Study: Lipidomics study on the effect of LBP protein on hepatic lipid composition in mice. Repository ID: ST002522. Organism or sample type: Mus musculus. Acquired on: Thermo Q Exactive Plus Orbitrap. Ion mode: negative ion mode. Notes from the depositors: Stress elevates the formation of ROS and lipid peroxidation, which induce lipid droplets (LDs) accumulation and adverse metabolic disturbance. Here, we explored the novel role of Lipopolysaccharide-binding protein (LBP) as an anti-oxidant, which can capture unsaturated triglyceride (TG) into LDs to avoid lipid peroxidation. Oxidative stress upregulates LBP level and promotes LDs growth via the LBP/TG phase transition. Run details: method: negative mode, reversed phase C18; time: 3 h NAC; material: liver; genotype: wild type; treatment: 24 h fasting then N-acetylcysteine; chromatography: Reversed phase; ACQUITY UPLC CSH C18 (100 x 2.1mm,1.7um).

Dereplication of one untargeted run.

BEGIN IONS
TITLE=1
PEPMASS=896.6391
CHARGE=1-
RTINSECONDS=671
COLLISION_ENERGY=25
112.9850 33
168.0424 42 C4H11NO4P-
281.2477 66 C18H33O2-
283.2643 33
297.2792 419 C19H37O2-
301.2171 81 C20H29O2-
331.2641 999 C22H35O2-
522.3548 68 C26H53NO7P-
744.5450 48
836.6168 693 C48H87NO8P- loss of C2H4O2
896.6398 235 C50H91NO10P- precursor
END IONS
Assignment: Level 3: PC 19:0_22:4 | C49H90NO8P | [M+HCOO]-.

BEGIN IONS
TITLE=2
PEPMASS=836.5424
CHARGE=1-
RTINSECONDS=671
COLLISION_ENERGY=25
78.9578 144
152.9949 510 C3H6O5P-
255.2325 273 C16H31O2-
281.2486 77 C18H33O2-
283.2645 999 C18H35O2-
284.2680 217
305.2482 186 C20H33O2-
329.2485 327 C22H33O2-
331.2641 254 C22H35O2-
419.2566 577 C21H40O6P-
420.2603 111
437.2692 289 C28H37O4-
465.2423 74
543.3937 66
743.3998 60
749.5095 882
752.5536 76
768.5641 64
776.6102 264
836.5470 266 C46H79NO10P- precursor
END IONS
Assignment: [M-H]- of PS 18:0_22:5, C46H80NO10P (rule-based lipid annotation). Chain lengths come from the fragments; sn-positions and double-bond positions are open.

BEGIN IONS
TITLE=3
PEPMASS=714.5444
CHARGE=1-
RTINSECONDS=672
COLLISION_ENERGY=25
255.2322 86 C16H31O2-
267.2329 50 C17H31O2-
279.2322 62 C18H31O2-
281.2484 999 C18H33O2-
295.2642 74 C19H35O2-
432.2886 40 C22H43NO5P-
450.2991 91 C22H45NO6P-
714.5446 370 C40H77NO7P- precursor
END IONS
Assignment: Ion formula C40H77NO7P-; adduct and structure open. Class: Glycerophospholipids. Estimated probability 1.00.
